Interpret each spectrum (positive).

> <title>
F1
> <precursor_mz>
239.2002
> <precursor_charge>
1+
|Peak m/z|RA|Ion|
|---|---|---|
|55.0548|0.033||
|57.0703|0.055|C4H9+|
|69.0701|0.213|C5H9+|
|71.0860|0.031||
|81.0699|0.036||
|83.0854|0.099|C6H11+|
|85.0283|0.168|C4H5O2+|
|89.0597|0.312||
|95.0852|0.089|C7H11+|
|99.0439|1.000|C5H7O2+|
|101.0959|0.103|C6H13O+|
|109.1008|0.034||
|127.0751|0.137|C7H11O2+|
|133.0859|0.051||
|137.0960|0.032||
|139.1115|0.162|C9H15O+|
|151.1118|0.030||
|167.1433|0.035||
|221.1900|0.109|C15H25O+|
|239.2003|0.540|C15H27O2+ (precursor)|
END
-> The ion is C15H27O2+. (p = 1.00). Elutes at 157 s.

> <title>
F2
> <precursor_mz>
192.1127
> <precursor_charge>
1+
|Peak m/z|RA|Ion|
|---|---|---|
|61.9470|0.054||
|86.0122|0.062||
|123.0913|0.124|C7H11N2+|
|133.0755|0.091|C8H9N2+|
|147.0918|0.114|C9H11N2+|
|148.0867|0.079|C8H10N3+|
|149.1072|0.121|C9H13N2+|
|150.0662|0.099|C7H8N3O+|
|150.0780|0.117|C8H10N2O+•|
|150.1022|0.396|C8H12N3+|
|151.0864|0.270|C8H11N2O+|
|151.1230|0.088||
|175.0859|0.130|C10H11N2O+|
|183.1752|0.071||
|192.1129|1.000|C10H14N3O+ (precursor)|
END
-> The ion is C10H14N3O+. (p = 0.95). Elutes at 344 s.

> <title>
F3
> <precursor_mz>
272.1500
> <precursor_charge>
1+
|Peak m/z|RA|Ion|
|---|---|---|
|70.9105|0.058||
|90.9765|0.283||
|100.9186|0.063||
|139.1634|0.063||
|230.1398|0.601|C12H16N5+|
|231.1239|0.156|C12H15N4O+|
|232.0627|0.083||
|264.3126|0.073||
|266.0031|0.066||
|272.1502|1.000|C14H18N5O+ (precursor)|
END
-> The ion is C14H18N5O+. Another ion of the same compound would help confirm this. (p = 0.94). Elutes at 346 s.

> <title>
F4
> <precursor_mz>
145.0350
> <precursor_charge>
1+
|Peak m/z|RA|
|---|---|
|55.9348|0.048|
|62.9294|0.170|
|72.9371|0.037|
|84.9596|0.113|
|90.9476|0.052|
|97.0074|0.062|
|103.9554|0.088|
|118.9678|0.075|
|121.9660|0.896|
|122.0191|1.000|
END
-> No annotation. Elutes at 417 s.

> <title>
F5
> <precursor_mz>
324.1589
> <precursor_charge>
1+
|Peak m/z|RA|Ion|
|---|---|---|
|58.0655|0.115|C3H8N+|
|58.9990|0.057||
|64.9777|0.065||
|66.8866|0.053||
|137.1137|0.062||
|161.8581|0.066||
|220.0873|0.095||
|221.0961|1.000|C16H13O+|
|265.0851|0.873|C17H13O3+|
|324.1575|0.755|C20H22NO3+ (precursor)|
END
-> The ion is C20H22NO3+. (p = 1.00). Elutes at 598 s.

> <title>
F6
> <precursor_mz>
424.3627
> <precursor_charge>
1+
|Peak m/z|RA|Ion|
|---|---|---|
|57.0704|0.281|C4H9+|
|71.0857|0.229|C5H11+|
|85.1011|0.236|C6H13+|
|89.0596|1.000||
|125.8856|0.037||
|133.0855|0.451||
|156.9948|0.039||
|177.1119|0.055||
|191.0147|0.041||
|218.9958|0.052||
|239.1488|0.176|C10H23O6+|
|376.3357|0.049||
|407.3364|0.085|C22H47O6+|
END
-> [M+NH4]+ of C22H46O6: Laureth-5, CCCCCCCCCCCCOCCOCCOCCOCCOCCO, or an isomer much like it. (p = 0.92). Elutes at 641 s.
Candidates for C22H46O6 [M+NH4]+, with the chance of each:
- Laureth-5, CCCCCCCCCCCCOCCOCCOCCOCCOCCO 0.45
- CCCCCC(C)CCCCCOCCOCCOCCOCCOCCO 0.07
- CCCCCCCCC(C)CCOCCOCCOCCOCCOCCO 0.06
- CCCCCCC(C)CCCCOCCOCCOCCOCCOCCO 0.03
- none of these 0.39

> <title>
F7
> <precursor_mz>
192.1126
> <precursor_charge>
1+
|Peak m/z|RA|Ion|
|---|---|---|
|109.0759|0.057|C6H9N2+|
|123.0916|0.052|C7H11N2+|
|124.0868|0.082|C6H10N3+|
|133.0643|0.055|C9H9O+|
|133.0755|0.054|C8H9N2+|
|135.0914|0.058|C8H11N2+|
|147.0916|0.073|C9H11N2+|
|148.0867|0.056|C8H10N3+|
|149.0819|0.043||
|149.1068|0.053|C9H13N2+|
|150.0771|0.059||
|150.1026|0.422|C8H12N3+|
|151.0862|0.237|C8H11N2O+|
|151.0973|0.074||
|151.1098|0.048|C8H13N3+•|
|151.1227|0.061||
|152.0812|0.043|C7H10N3O+|
|164.1181|0.143|C9H14N3+|
|175.0855|0.080||
|176.0814|0.046|C9H10N3O+|
|192.1117|1.000|C10H14N3O+ (precursor)|
END
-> The ion is C10H14N3O+. (p = 0.98). Elutes at 826 s.

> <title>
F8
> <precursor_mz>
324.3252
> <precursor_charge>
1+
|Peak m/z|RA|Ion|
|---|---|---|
|55.0548|0.048|C4H7+|
|57.0703|0.220|C4H9+|
|60.0447|0.211|C2H6NO+|
|69.0701|0.256|C5H9+|
|71.0858|0.226|C5H11+|
|83.0855|0.194|C6H11+|
|85.1010|0.056|C6H13+|
|97.1010|0.258|C7H13+|
|111.1166|0.095|C8H15+|
|282.3150|0.313|C19H40N+|
|291.1068|0.058||
|295.9291|0.048||
|324.3250|1.000|C21H42NO+ (precursor)|
END
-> The ion is C21H42NO+. (p = 1.00). Elutes at 828 s.

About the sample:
Acquired on: Q Exactive
This injection: run type: blank
Project: ABX 3D Mouse Plates 22-28
Accession: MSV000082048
